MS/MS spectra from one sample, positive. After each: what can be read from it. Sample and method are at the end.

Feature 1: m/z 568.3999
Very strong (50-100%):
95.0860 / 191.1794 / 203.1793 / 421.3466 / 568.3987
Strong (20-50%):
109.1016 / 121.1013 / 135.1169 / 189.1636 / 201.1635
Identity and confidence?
Level 3: related to the [M+H-H2O]+ ion of Oleanolic acid, CC1(C)CCC2(C(=O)O)CCC3(C)C(=CCC4C5(C)CCC(O)C(C)(C)C5CCC43C)C2C1, with +C5H7NO3 (+129.0426 Da). That gives C35H54NO5+. Treat the relationship as a lead only. RT 417 s.
Peak assignments: m/z 95.0860 C7H11+; m/z 109.1016 C8H13+; m/z 121.1013 C9H13+; m/z 135.1169 C10H15+; m/z 189.1636 C14H21+; m/z 191.1794 C14H23+; m/z 201.1635 C15H21+; m/z 203.1793 C15H23+; m/z 568.3987 C35H54NO5+ (precursor)

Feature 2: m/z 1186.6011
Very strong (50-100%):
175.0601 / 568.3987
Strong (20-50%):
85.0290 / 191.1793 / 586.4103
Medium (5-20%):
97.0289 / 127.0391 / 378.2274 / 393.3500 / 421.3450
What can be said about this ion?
The ion is C58H92NO24+. This ion alone may not settle the call. (p = 0.90). RT 418 s.
Peak assignments: m/z 85.0290 C4H5O2+; m/z 97.0289 C5H5O2+; m/z 127.0391 C6H7O3+; m/z 175.0601 C7H11O5+; m/z 191.1793 C14H23+; m/z 378.2274 C21H32NO5+

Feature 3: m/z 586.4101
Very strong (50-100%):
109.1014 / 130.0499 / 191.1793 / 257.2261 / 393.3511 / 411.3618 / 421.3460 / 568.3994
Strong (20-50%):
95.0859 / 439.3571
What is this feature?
The ion is C35H56NO6+. (p = 0.98). RT 418 s.
Peak assignments: m/z 95.0859 C7H11+; m/z 109.1014 C8H13+; m/z 130.0499 C5H8NO3+; m/z 191.1793 C14H23+; m/z 257.2261 C19H29+; m/z 393.3511 C29H45+ (C6H11NO6 lost); m/z 411.3618 C29H47O+ (C6H9NO5 lost); m/z 421.3460 C30H45O+ (C5H11NO5 lost); m/z 439.3571 C30H47O2+ (C5H9NO4 lost); m/z 568.3994 C35H54NO5+ (H2O lost)

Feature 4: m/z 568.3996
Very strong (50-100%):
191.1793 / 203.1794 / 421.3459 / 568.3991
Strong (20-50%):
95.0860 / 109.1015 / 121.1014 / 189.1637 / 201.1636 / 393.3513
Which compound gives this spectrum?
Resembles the [M+H-H2O]+ spectrum of Oleanolic acid (CC1(C)CCC2(C(=O)O)CCC3(C)C(=CCC4C5(C)CCC(O)C(C)(C)C5CCC43C)C2C1, m/z 439.3571); the precursor differs by +C5H7NO3. That gives C35H54NO5+. The link is tentative. May be an in-source fragment of scan 2. RT 419 s.
Peak assignments: m/z 95.0860 C7H11+; m/z 109.1015 C8H13+; m/z 121.1014 C9H13+; m/z 189.1637 C14H21+; m/z 191.1793 C14H23+; m/z 201.1636 C15H21+; m/z 203.1794 C15H23+; m/z 393.3513 C29H45+ (C6H9NO5 lost); m/z 568.3991 C35H54NO5+ (precursor)

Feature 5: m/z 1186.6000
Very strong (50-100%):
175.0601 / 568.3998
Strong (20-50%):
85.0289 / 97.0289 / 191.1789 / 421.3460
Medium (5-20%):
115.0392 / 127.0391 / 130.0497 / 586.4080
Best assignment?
The ion is C56H93NNaO24+. This ion alone may not settle the call. (p = 0.94). RT 420 s.
Peak assignments: m/z 85.0289 C4H5O2+; m/z 97.0289 C5H5O2+; m/z 115.0392 C5H7O3+; m/z 127.0391 C6H7O3+; m/z 130.0497 C5H8NO3+; m/z 175.0601 C7H11O5+; m/z 191.1789 C14H23+; m/z 421.3460 C30H45O+

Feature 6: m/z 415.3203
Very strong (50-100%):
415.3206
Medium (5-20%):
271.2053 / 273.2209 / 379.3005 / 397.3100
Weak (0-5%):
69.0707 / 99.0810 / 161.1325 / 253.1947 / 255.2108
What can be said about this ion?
Ion C27H43O3+, likely [M+H]+ of C27H42O3; structure open. (p = 0.72). RT 420 s.
Peak assignments: m/z 69.0707 C5H9+; m/z 99.0810 C6H11O+; m/z 161.1325 C12H17+; m/z 253.1947 C19H25+ (C8H18O3 lost); m/z 255.2108 C19H27+ (C8H16O3 lost); m/z 271.2053 C19H27O+ (C8H16O2 lost); m/z 273.2209 C19H29O+ (C8H14O2 lost); m/z 379.3005 C27H39O+ (2 H2O lost); m/z 397.3100 C27H41O2+ (H2O lost); m/z 415.3206 C27H43O3+ (precursor)
Chance of each structure for C27H42O3 [M+H]+: Smilagenone, CC1CCC2(OC1)OC1CC3C4CCC5CC(=O)CCC5(C)C4CCC3(C)C1C2C: 0.25; CC1COC23OC4CC5C6CCC7CC(O)CCC7(C)C6CCC5(C)C4C2(C)C3C1: 0.06; CC1CCC2(OC1)OC1C(=O)C3C4CCC5CCCCC5(C)C4CCC3(C)C1C2C: 0.05; something else: 0.64

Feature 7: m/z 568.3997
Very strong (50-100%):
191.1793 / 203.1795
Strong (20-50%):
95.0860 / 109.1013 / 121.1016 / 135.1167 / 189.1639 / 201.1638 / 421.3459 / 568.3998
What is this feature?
The ion is C35H54NO5+. Likely class: Prenol lipids. (p = 1.00). RT 421 s.
Peak assignments: m/z 95.0860 C7H11+; m/z 109.1013 C8H13+; m/z 121.1016 C9H13+; m/z 135.1167 C10H15+; m/z 189.1639 C14H21+; m/z 191.1793 C14H23+; m/z 201.1638 C15H21+; m/z 203.1795 C15H23+; m/z 421.3459 C30H45O+ (C5H9NO4 lost); m/z 568.3998 C35H54NO5+ (precursor)
Chance of each structure for C35H55NO6 [M+H-H2O]+: CC1CCC2(C(=O)NC(CCC(=O)O)C(=O)O)CCC3(C)C(=CCC4C5(C)CCC(O)C(C)(C)C5CCC43C)C2C1C: 0.10; C=C(C)C1CCC2(C(=O)NC(CCC(=O)O)C(=O)O)CCC3(C)C(CCC4C5(C)CCC(O)C(C)(C)C5CCC43C)C12: 0.08; CC1(C)CCC2(C(=O)NC(CCC(=O)O)C(=O)O)CCC3(C)C(=CCC4C5(C)CCC(O)C(C)(C)C5CCC43C)C2C1: 0.06; something else: 0.76

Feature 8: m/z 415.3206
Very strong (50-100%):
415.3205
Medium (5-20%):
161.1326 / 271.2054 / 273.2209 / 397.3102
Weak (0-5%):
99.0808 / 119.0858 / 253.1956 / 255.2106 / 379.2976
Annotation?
Ion C27H43O3+, likely [M+H]+ of C27H42O3; structure open. (p = 0.72). RT 421 s.
Peak assignments: m/z 99.0808 C6H11O+; m/z 119.0858 C9H11+; m/z 161.1326 C12H17+; m/z 253.1956 C19H25+ (C8H18O3 lost); m/z 255.2106 C19H27+ (C8H16O3 lost); m/z 271.2054 C19H27O+ (C8H16O2 lost); m/z 273.2209 C19H29O+ (C8H14O2 lost); m/z 397.3102 C27H41O2+ (H2O lost); m/z 415.3205 C27H43O3+ (precursor)
Chance of each structure for C27H42O3 [M+H]+: Smilagenone, CC1CCC2(OC1)OC1CC3C4CCC5CC(=O)CCC5(C)C4CCC3(C)C1C2C: 0.25; CC1COC23OC4CC5C6CCC7CC(O)CCC7(C)C6CCC5(C)C4C2(C)C3C1: 0.06; CC1CCC2(OC1)OC1C(=O)C3C4CCC5CCCCC5(C)C4CCC3(C)C1C2C: 0.05; something else: 0.64

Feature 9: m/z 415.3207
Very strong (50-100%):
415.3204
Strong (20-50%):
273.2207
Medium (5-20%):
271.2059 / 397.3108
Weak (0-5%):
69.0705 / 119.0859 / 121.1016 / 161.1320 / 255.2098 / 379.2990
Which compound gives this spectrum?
The ion is C27H43O3+. (p = 1.00). RT 422 s.
Peak assignments: m/z 69.0705 C5H9+; m/z 119.0859 C9H11+; m/z 121.1016 C9H13+; m/z 161.1320 C12H17+; m/z 255.2098 C19H27+ (C8H16O3 lost); m/z 271.2059 C19H27O+ (C8H16O2 lost); m/z 273.2207 C19H29O+ (C8H14O2 lost); m/z 379.2990 C27H39O+ (2 H2O lost); m/z 397.3108 C27H41O2+ (H2O lost); m/z 415.3204 C27H43O3+ (precursor)

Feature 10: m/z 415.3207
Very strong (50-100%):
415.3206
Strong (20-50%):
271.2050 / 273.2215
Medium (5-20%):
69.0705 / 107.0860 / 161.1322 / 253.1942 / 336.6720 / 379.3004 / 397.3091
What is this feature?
The ion is C27H43O3+. (p = 1.00). RT 423 s.
Peak assignments: m/z 69.0705 C5H9+; m/z 107.0860 C8H11+; m/z 161.1322 C12H17+; m/z 253.1942 C19H25+ (C8H18O3 lost); m/z 271.2050 C19H27O+ (C8H16O2 lost); m/z 273.2215 C19H29O+ (C8H14O2 lost); m/z 379.3004 C27H39O+ (2 H2O lost); m/z 397.3091 C27H41O2+ (H2O lost); m/z 415.3206 C27H43O3+ (precursor)

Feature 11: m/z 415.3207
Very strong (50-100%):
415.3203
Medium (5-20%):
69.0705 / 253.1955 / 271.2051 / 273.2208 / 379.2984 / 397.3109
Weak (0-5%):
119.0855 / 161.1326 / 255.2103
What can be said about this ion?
The ion is C27H43O3+. (p = 1.00). RT 425 s.
Peak assignments: m/z 69.0705 C5H9+; m/z 119.0855 C9H11+; m/z 161.1326 C12H17+; m/z 253.1955 C19H25+ (C8H18O3 lost); m/z 255.2103 C19H27+ (C8H16O3 lost); m/z 271.2051 C19H27O+ (C8H16O2 lost); m/z 273.2208 C19H29O+ (C8H14O2 lost); m/z 379.2984 C27H39O+ (2 H2O lost); m/z 397.3109 C27H41O2+ (H2O lost); m/z 415.3203 C27H43O3+ (precursor)

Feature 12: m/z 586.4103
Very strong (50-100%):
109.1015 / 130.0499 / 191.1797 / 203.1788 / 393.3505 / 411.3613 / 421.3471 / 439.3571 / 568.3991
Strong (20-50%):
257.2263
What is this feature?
The ion is C35H56NO6+. (p = 0.98). RT 427 s.
Peak assignments: m/z 109.1015 C8H13+; m/z 130.0499 C5H8NO3+; m/z 191.1797 C14H23+; m/z 203.1788 C15H23+; m/z 257.2263 C19H29+; m/z 393.3505 C29H45+ (C6H11NO6 lost); m/z 411.3613 C29H47O+ (C6H9NO5 lost); m/z 421.3471 C30H45O+ (C5H11NO5 lost); m/z 439.3571 C30H47O2+ (C5H9NO4 lost); m/z 568.3991 C35H54NO5+ (H2O lost)

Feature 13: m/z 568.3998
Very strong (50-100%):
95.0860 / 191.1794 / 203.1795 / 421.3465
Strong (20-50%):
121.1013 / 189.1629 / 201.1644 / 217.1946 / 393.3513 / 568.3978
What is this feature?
Level 3: related to the [M+H-H2O]+ ion of Oleanolic acid, CC1(C)CCC2(C(=O)O)CCC3(C)C(=CCC4C5(C)CCC(O)C(C)(C)C5CCC43C)C2C1, with +C5H7NO3 (+129.0426 Da). That gives C35H54NO5+. Treat the relationship as a lead only. May be an in-source fragment of scan 12. RT 427 s.
Peak assignments: m/z 95.0860 C7H11+; m/z 121.1013 C9H13+; m/z 189.1629 C14H21+; m/z 191.1794 C14H23+; m/z 201.1644 C15H21+; m/z 203.1795 C15H23+; m/z 217.1946 C16H25+; m/z 393.3513 C29H45+ (C6H9NO5 lost); m/z 568.3978 C35H54NO5+ (precursor)

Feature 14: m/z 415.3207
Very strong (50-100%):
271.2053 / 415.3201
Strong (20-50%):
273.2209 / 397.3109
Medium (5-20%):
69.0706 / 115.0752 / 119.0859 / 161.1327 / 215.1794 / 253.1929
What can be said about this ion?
The ion is C27H43O3+. (p = 1.00). RT 427 s.
Peak assignments: m/z 69.0706 C5H9+; m/z 115.0752 C6H11O2+; m/z 119.0859 C9H11+; m/z 161.1327 C12H17+; m/z 215.1794 C16H23+; m/z 271.2053 C19H27O+ (C8H16O2 lost); m/z 273.2209 C19H29O+ (C8H14O2 lost); m/z 397.3109 C27H41O2+ (H2O lost); m/z 415.3201 C27H43O3+ (precursor)

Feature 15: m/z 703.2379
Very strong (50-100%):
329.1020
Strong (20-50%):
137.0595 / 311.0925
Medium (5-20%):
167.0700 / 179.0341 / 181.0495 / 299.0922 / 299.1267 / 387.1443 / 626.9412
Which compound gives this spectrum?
Not annotated. RT 428 s.

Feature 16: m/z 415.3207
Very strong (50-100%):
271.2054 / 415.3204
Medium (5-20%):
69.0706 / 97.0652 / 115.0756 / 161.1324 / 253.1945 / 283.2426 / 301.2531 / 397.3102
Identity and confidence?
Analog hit: Tigogenin | CC1CCC2(OC1)OC1CC3C4CCC5CC(O)CCC5(C)C4CCC3(C)C1C2C | [M+H-H2O]+ | delta +15.9949 | +O. Ion formula C27H43O3+. The scaffold is a hypothesis. RT 429 s.
Peak assignments: m/z 69.0706 C5H9+; m/z 97.0652 C6H9O+; m/z 115.0756 C6H11O2+; m/z 161.1324 C12H17+; m/z 271.2054 C19H27O+ (C8H16O2 lost); m/z 301.2531 C21H33O+ (C6H10O2 lost); m/z 397.3102 C27H41O2+ (H2O lost); m/z 415.3204 C27H43O3+ (precursor)

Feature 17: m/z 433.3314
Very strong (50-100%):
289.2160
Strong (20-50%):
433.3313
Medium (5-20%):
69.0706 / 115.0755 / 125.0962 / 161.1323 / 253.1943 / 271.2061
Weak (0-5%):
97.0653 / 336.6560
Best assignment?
Ion C27H45O4+, likely [M+H]+ of C27H44O4; structure open. Likely class: Prenol lipids. (p = 0.97). RT 430 s.
Peak assignments: m/z 69.0706 C5H9+; m/z 115.0755 C6H11O2+; m/z 125.0962 C8H13O+; m/z 161.1323 C12H17+; m/z 271.2061 C19H27O+ (C8H18O3 lost); m/z 289.2160 C19H29O2+ (C8H16O2 lost); m/z 433.3313 C27H45O4+ (precursor)
Chance of each structure for C27H44O4 [M+H]+: Gitogenin, CC1CCC2(OC1)OC1CC3C4CCC5CC(O)C(O)CC5(C)C4CCC3(C)C1C2C: 0.30; CC1CCC2(OC1)OC1CC3C4CCC5C(O)C(O)CCC5(C)C4CCC3(C)C1C2C: 0.13; 5beta-spirostan-1beta,3alpha-diol, CC1CCC2(OC1)OC1CC3C4CCC5CC(O)CC(O)C5(C)C4CCC3(C)C1C2C: 0.08; Chlorogenin, CC1CCC2(OC1)OC1CC3C4CC(O)C5CC(O)CCC5(C)C4CCC3(C)C1C2C: 0.05; CC1CCC2(OC1)OC1CC3C4CCC5CCC(O)C(O)C5(C)C4CCC3(C)C1C2C: 0.04; something else: 0.40

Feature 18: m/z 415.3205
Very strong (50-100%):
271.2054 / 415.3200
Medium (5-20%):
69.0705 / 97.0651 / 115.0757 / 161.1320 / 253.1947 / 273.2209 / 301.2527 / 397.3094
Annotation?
Ion C27H43O3+, likely [M+H]+ of C27H42O3; structure open. (p = 0.71). RT 430 s.
Peak assignments: m/z 69.0705 C5H9+; m/z 97.0651 C6H9O+; m/z 115.0757 C6H11O2+; m/z 161.1320 C12H17+; m/z 253.1947 C19H25+ (C8H18O3 lost); m/z 271.2054 C19H27O+ (C8H16O2 lost); m/z 273.2209 C19H29O+ (C8H14O2 lost); m/z 301.2527 C21H33O+ (C6H10O2 lost); m/z 397.3094 C27H41O2+ (H2O lost); m/z 415.3200 C27H43O3+ (precursor)
Chance of each structure for C27H42O3 [M+H]+: Smilagenone, CC1CCC2(OC1)OC1CC3C4CCC5CC(=O)CCC5(C)C4CCC3(C)C1C2C: 0.25; CC1COC23OC4CC5C6CCC7CC(O)CCC7(C)C6CCC5(C)C4C2(C)C3C1: 0.06; CC1CCC2(OC1)OC1C(=O)C3C4CCC5CCCCC5(C)C4CCC3(C)C1C2C: 0.05; something else: 0.64

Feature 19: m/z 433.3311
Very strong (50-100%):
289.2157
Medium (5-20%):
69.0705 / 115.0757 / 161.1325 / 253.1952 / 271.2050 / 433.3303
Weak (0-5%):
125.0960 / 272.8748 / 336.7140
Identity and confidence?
Ion C27H45O4+, likely [M+H]+ of C27H44O4; structure open. Likely class: Prenol lipids. (p = 0.97). RT 431 s.
Peak assignments: m/z 69.0705 C5H9+; m/z 115.0757 C6H11O2+; m/z 125.0960 C8H13O+; m/z 161.1325 C12H17+; m/z 271.2050 C19H27O+ (C8H18O3 lost); m/z 289.2157 C19H29O2+ (C8H16O2 lost); m/z 433.3303 C27H45O4+ (precursor)
Chance of each structure for C27H44O4 [M+H]+: Gitogenin, CC1CCC2(OC1)OC1CC3C4CCC5CC(O)C(O)CC5(C)C4CCC3(C)C1C2C: 0.30; CC1CCC2(OC1)OC1CC3C4CCC5C(O)C(O)CCC5(C)C4CCC3(C)C1C2C: 0.13; 5beta-spirostan-1beta,3alpha-diol, CC1CCC2(OC1)OC1CC3C4CCC5CC(O)CC(O)C5(C)C4CCC3(C)C1C2C: 0.08; Chlorogenin, CC1CCC2(OC1)OC1CC3C4CC(O)C5CC(O)CCC5(C)C4CCC3(C)C1C2C: 0.05; CC1CCC2(OC1)OC1CC3C4CCC5CCC(O)C(O)C5(C)C4CCC3(C)C1C2C: 0.04; something else: 0.40

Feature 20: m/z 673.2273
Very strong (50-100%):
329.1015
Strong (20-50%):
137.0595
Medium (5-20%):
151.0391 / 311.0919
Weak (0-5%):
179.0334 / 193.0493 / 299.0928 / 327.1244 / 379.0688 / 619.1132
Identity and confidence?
Not annotated. RT 434 s.

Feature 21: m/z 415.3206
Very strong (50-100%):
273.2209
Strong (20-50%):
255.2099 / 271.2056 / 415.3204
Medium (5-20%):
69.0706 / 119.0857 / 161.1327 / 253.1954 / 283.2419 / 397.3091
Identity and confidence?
The ion is C27H43O3+. (p = 1.00). RT 435 s.
Peak assignments: m/z 69.0706 C5H9+; m/z 119.0857 C9H11+; m/z 161.1327 C12H17+; m/z 253.1954 C19H25+ (C8H18O3 lost); m/z 255.2099 C19H27+ (C8H16O3 lost); m/z 271.2056 C19H27O+ (C8H16O2 lost); m/z 273.2209 C19H29O+ (C8H14O2 lost); m/z 283.2419 C21H31+ (C6H12O3 lost); m/z 397.3091 C27H41O2+ (H2O lost); m/z 415.3204 C27H43O3+ (precursor)

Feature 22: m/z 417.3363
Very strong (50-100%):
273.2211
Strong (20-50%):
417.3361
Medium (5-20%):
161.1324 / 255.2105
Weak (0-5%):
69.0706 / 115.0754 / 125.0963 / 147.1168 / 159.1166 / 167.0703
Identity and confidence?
Neutral formula C27H44O3 ([M+H]+); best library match Tigogenin, SMILES CC1CCC2(OC1)OC1CC3C4CCC5CC(O)CCC5(C)C4CCC3(C)C1C2C. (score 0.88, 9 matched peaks). RT 436 s.
Peak assignments: m/z 69.0706 C5H9+; m/z 115.0754 C6H11O2+; m/z 125.0963 C8H13O+; m/z 147.1168 C11H15+; m/z 159.1166 C12H15+; m/z 161.1324 C12H17+; m/z 255.2105 C19H27+ (C8H18O3 lost); m/z 273.2211 C19H29O+ (C8H16O2 lost); m/z 417.3361 C27H45O3+ (precursor)

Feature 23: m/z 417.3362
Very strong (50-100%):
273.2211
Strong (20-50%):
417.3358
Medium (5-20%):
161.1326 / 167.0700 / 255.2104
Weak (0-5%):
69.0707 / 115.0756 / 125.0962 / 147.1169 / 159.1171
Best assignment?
Neutral formula C27H44O3 ([M+H]+); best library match Tigogenin, SMILES CC1CCC2(OC1)OC1CC3C4CCC5CC(O)CCC5(C)C4CCC3(C)C1C2C. Belongs to Lipids and lipid-like molecules > Prenol lipids. RT 438 s.
Peak assignments: m/z 69.0707 C5H9+; m/z 115.0756 C6H11O2+; m/z 125.0962 C8H13O+; m/z 147.1169 C11H15+; m/z 159.1171 C12H15+; m/z 161.1326 C12H17+; m/z 255.2104 C19H27+ (C8H18O3 lost); m/z 273.2211 C19H29O+ (C8H16O2 lost); m/z 417.3358 C27H45O3+ (precursor)

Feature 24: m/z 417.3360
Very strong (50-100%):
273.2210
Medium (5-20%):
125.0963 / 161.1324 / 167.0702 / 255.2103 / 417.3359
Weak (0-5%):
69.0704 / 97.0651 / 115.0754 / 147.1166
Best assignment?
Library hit: Tigogenin; C27H44O3; [M+H]+; CC1CCC2(OC1)OC1CC3C4CCC5CC(O)CCC5(C)C4CCC3(C)C1C2C. RT 439 s.
Peak assignments: m/z 69.0704 C5H9+; m/z 97.0651 C6H9O+; m/z 115.0754 C6H11O2+; m/z 125.0963 C8H13O+; m/z 147.1166 C11H15+; m/z 161.1324 C12H17+; m/z 255.2103 C19H27+ (C8H18O3 lost); m/z 273.2210 C19H29O+ (C8H16O2 lost); m/z 417.3359 C27H45O3+ (precursor)

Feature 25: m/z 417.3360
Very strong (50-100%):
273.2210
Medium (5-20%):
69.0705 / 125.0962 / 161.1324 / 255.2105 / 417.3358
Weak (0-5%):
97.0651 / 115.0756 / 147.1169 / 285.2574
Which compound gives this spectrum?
[M+H]+, C27H44O3, CC1CCC2(OC1)OC1CC3C4CCC5CC(O)CCC5(C)C4CCC3(C)C1C2C, Tigogenin [level 2] Isomers are not excluded. Class: Lipids and lipid-like molecules / Prenol lipids. RT 440 s.
Peak assignments: m/z 69.0705 C5H9+; m/z 97.0651 C6H9O+; m/z 115.0756 C6H11O2+; m/z 125.0962 C8H13O+; m/z 147.1169 C11H15+; m/z 161.1324 C12H17+; m/z 255.2105 C19H27+ (C8H18O3 lost); m/z 273.2210 C19H29O+ (C8H16O2 lost); m/z 285.2574 C21H33+ (C6H12O3 lost); m/z 417.3358 C27H45O3+ (precursor)

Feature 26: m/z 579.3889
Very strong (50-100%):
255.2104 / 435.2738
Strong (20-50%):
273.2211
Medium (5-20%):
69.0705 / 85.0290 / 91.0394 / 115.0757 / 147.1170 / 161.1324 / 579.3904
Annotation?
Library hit: Timosaponin a1; C33H54O8; [M+H]+; CC1CCC2(OC1)OC1CC3C4CCC5CC(OC6OC(CO)C(O)C(O)C6O)CCC5(C)C4CCC3(C)C1C2C. Isomers are not excluded. RT 440 s.
Peak assignments: m/z 69.0705 C5H9+; m/z 85.0290 C4H5O2+; m/z 91.0394 C3H7O3+; m/z 115.0757 C6H11O2+; m/z 147.1170 C11H15+; m/z 161.1324 C12H17+; m/z 255.2104 C19H27+; m/z 273.2211 C19H29O+; m/z 435.2738 C25H39O6+ (C8H16O2 lost); m/z 579.3904 C33H55O8+ (precursor)

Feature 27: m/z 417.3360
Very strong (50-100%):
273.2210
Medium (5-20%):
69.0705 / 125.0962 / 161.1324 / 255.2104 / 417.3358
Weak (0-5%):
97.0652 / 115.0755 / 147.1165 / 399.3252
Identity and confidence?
Tigogenin, C27H44O3, [M+H]+, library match (level 2). SMILES CC1CCC2(OC1)OC1CC3C4CCC5CC(O)CCC5(C)C4CCC3(C)C1C2C Isomers are not excluded. Belongs to Prenol lipids. RT 441 s.
Peak assignments: m/z 69.0705 C5H9+; m/z 97.0652 C6H9O+; m/z 115.0755 C6H11O2+; m/z 125.0962 C8H13O+; m/z 147.1165 C11H15+; m/z 161.1324 C12H17+; m/z 255.2104 C19H27+ (C8H18O3 lost); m/z 273.2210 C19H29O+ (C8H16O2 lost); m/z 417.3358 C27H45O3+ (precursor)

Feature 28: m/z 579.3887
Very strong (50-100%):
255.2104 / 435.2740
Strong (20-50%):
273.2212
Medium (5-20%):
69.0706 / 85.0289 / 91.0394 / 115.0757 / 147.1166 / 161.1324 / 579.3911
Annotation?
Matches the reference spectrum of Timosaponin a1. Formula C33H54O8, ion [M+H]+, structure CC1CCC2(OC1)OC1CC3C4CCC5CC(OC6OC(CO)C(O)C(O)C6O)CCC5(C)C4CCC3(C)C1C2C. Stereochemistry is not determined. RT 442 s.
Peak assignments: m/z 69.0706 C5H9+; m/z 85.0289 C4H5O2+; m/z 91.0394 C3H7O3+; m/z 115.0757 C6H11O2+; m/z 147.1166 C11H15+; m/z 161.1324 C12H17+; m/z 255.2104 C19H27+; m/z 273.2212 C19H29O+; m/z 435.2740 C25H39O6+ (C8H16O2 lost); m/z 579.3911 C33H55O8+ (precursor)

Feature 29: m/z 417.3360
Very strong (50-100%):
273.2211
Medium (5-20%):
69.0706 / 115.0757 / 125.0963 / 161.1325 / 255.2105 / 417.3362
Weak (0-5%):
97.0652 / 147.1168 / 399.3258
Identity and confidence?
Putatively Tigogenin (C27H44O3, [M+H]+): CC1CCC2(OC1)OC1CC3C4CCC5CC(O)CCC5(C)C4CCC3(C)C1C2C A positional isomer or stereoisomer could give the same spectrum. RT 443 s.
Peak assignments: m/z 69.0706 C5H9+; m/z 97.0652 C6H9O+; m/z 115.0757 C6H11O2+; m/z 125.0963 C8H13O+; m/z 147.1168 C11H15+; m/z 161.1325 C12H17+; m/z 255.2105 C19H27+ (C8H18O3 lost); m/z 273.2211 C19H29O+ (C8H16O2 lost); m/z 417.3362 C27H45O3+ (precursor)

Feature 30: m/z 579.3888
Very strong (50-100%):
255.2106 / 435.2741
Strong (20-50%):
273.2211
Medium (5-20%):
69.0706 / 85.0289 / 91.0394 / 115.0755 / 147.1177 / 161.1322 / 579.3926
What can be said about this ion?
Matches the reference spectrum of Timosaponin a1. Formula C33H54O8, ion [M+H]+, structure CC1CCC2(OC1)OC1CC3C4CCC5CC(OC6OC(CO)C(O)C(O)C6O)CCC5(C)C4CCC3(C)C1C2C. Regioisomers cannot be ruled out by MS2. Class: Lipids and lipid-like molecules / Steroids and steroid derivatives. RT 443 s.
Peak assignments: m/z 69.0706 C5H9+; m/z 85.0289 C4H5O2+; m/z 91.0394 C3H7O3+; m/z 115.0755 C6H11O2+; m/z 147.1177 C11H15+; m/z 161.1322 C12H17+; m/z 255.2106 C19H27+; m/z 273.2211 C19H29O+; m/z 435.2741 C25H39O6+ (C8H16O2 lost); m/z 579.3926 C33H55O8+ (precursor)

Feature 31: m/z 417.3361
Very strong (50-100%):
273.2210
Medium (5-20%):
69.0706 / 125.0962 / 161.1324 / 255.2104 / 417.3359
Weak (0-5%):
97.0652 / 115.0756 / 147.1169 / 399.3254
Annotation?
Neutral formula C27H44O3 ([M+H]+); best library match Tigogenin, SMILES CC1CCC2(OC1)OC1CC3C4CCC5CC(O)CCC5(C)C4CCC3(C)C1C2C. Isomers are not excluded. Belongs to Prenol lipids. RT 444 s.
Peak assignments: m/z 69.0706 C5H9+; m/z 97.0652 C6H9O+; m/z 115.0756 C6H11O2+; m/z 125.0962 C8H13O+; m/z 147.1169 C11H15+; m/z 161.1324 C12H17+; m/z 255.2104 C19H27+ (C8H18O3 lost); m/z 273.2210 C19H29O+ (C8H16O2 lost); m/z 417.3359 C27H45O3+ (precursor)

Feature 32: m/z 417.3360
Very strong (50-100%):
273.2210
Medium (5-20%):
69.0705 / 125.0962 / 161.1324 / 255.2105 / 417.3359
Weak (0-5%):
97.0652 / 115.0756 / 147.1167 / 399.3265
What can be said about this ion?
Tigogenin, C27H44O3, [M+H]+, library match (level 2). SMILES CC1CCC2(OC1)OC1CC3C4CCC5CC(O)CCC5(C)C4CCC3(C)C1C2C. Class: Lipids and lipid-like molecules / Prenol lipids. RT 445 s.
Peak assignments: m/z 69.0705 C5H9+; m/z 97.0652 C6H9O+; m/z 115.0756 C6H11O2+; m/z 125.0962 C8H13O+; m/z 147.1167 C11H15+; m/z 161.1324 C12H17+; m/z 255.2105 C19H27+ (C8H18O3 lost); m/z 273.2210 C19H29O+ (C8H16O2 lost); m/z 417.3359 C27H45O3+ (precursor)

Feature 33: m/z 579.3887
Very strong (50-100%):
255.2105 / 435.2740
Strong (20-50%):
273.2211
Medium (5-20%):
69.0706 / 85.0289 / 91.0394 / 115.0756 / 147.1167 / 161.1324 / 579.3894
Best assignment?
[M+H]+ of Timosaponin a1 (C33H54O8); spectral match. C12C(CC3C4CCC5CC(OC6OC(CO)C(O)C(O)C6O)CCC5(C)C4CCC31C)OC1(CCC(C)CO1)C2C Stereochemistry is not determined. Belongs to Steroids and steroid derivatives. RT 445 s.
Peak assignments: m/z 69.0706 C5H9+; m/z 85.0289 C4H5O2+; m/z 91.0394 C3H7O3+; m/z 115.0756 C6H11O2+; m/z 147.1167 C11H15+; m/z 161.1324 C12H17+; m/z 255.2105 C19H27+; m/z 273.2211 C19H29O+; m/z 435.2740 C25H39O6+ (C8H16O2 lost); m/z 579.3894 C33H55O8+ (precursor)

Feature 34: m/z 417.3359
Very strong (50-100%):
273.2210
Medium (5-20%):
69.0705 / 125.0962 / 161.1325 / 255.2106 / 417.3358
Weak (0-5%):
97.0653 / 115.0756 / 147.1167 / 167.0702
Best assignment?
Level 2: Tigogenin | C27H44O3 | [M+H]+ | CC1CCC2(OC1)OC1CC3C4CCC5CC(O)CCC5(C)C4CCC3(C)C1C2C Stereochemistry is not determined. Belongs to Prenol lipids. RT 446 s.
Peak assignments: m/z 69.0705 C5H9+; m/z 97.0653 C6H9O+; m/z 115.0756 C6H11O2+; m/z 125.0962 C8H13O+; m/z 147.1167 C11H15+; m/z 161.1325 C12H17+; m/z 255.2106 C19H27+ (C8H18O3 lost); m/z 273.2210 C19H29O+ (C8H16O2 lost); m/z 417.3358 C27H45O3+ (precursor)

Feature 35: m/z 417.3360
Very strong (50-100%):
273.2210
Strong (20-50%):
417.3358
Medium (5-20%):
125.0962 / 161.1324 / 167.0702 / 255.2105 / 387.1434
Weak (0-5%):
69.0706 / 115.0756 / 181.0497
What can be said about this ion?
Tentative: Tigogenin (C27H44O3, [M+H]+), CC1CCC2(OC1)OC1CC3C4CCC5CC(O)CCC5(C)C4CCC3(C)C1C2C, or a close isomer. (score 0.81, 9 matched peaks). RT 448 s.
Peak assignments: m/z 69.0706 C5H9+; m/z 115.0756 C6H11O2+; m/z 125.0962 C8H13O+; m/z 161.1324 C12H17+; m/z 255.2105 C19H27+ (C8H18O3 lost); m/z 273.2210 C19H29O+ (C8H16O2 lost); m/z 417.3358 C27H45O3+ (precursor)

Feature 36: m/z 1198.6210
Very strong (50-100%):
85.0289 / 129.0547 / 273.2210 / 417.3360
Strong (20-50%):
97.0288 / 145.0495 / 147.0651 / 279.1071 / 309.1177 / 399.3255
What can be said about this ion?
Ion C56H96NO26+; neutral C56H92O26, RDBE 11; structure open. RT 448 s.
Peak assignments: m/z 85.0289 C4H5O2+; m/z 97.0288 C5H5O2+; m/z 129.0547 C6H9O3+; m/z 145.0495 C6H9O4+; m/z 147.0651 C6H11O4+; m/z 273.2210 C19H29O+; m/z 279.1071 C11H19O8+; m/z 309.1177 C12H21O9+; m/z 399.3255 C27H43O2+; m/z 417.3360 C27H45O3+

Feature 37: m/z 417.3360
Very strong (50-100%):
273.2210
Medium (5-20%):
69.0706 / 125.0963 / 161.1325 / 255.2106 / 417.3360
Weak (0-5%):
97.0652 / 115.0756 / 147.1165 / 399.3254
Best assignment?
Neutral formula C27H44O3 ([M+H]+); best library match Tigogenin, SMILES CC1CCC2(OC1)OC1CC3C4CCC5CC(O)CCC5(C)C4CCC3(C)C1C2C. May be an in-source fragment of scan 36. RT 449 s.
Peak assignments: m/z 69.0706 C5H9+; m/z 97.0652 C6H9O+; m/z 115.0756 C6H11O2+; m/z 125.0963 C8H13O+; m/z 147.1165 C11H15+; m/z 161.1325 C12H17+; m/z 255.2106 C19H27+ (C8H18O3 lost); m/z 273.2210 C19H29O+ (C8H16O2 lost); m/z 417.3360 C27H45O3+ (precursor)

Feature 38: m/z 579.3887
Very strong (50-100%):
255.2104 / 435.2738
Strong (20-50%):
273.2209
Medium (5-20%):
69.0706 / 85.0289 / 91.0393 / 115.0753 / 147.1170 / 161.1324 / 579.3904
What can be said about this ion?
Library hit: Timosaponin a1; C33H54O8; [M+H]+; O1C2CC3C4CCC5CC(OC6OC(CO)C(O)C(O)C6O)CCC5(C)C4CCC3(C)C2C(C)C12CCC(C)CO2. Stereochemistry is not determined. Class: Steroids and steroid derivatives. RT 449 s.
Peak assignments: m/z 69.0706 C5H9+; m/z 85.0289 C4H5O2+; m/z 91.0393 C3H7O3+; m/z 115.0753 C6H11O2+; m/z 147.1170 C11H15+; m/z 161.1324 C12H17+; m/z 255.2104 C19H27+; m/z 273.2209 C19H29O+; m/z 435.2738 C25H39O6+ (C8H16O2 lost); m/z 579.3904 C33H55O8+ (precursor)

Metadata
Organism: Agave tequilana
Acquired on: Orbitrap Fusion
Study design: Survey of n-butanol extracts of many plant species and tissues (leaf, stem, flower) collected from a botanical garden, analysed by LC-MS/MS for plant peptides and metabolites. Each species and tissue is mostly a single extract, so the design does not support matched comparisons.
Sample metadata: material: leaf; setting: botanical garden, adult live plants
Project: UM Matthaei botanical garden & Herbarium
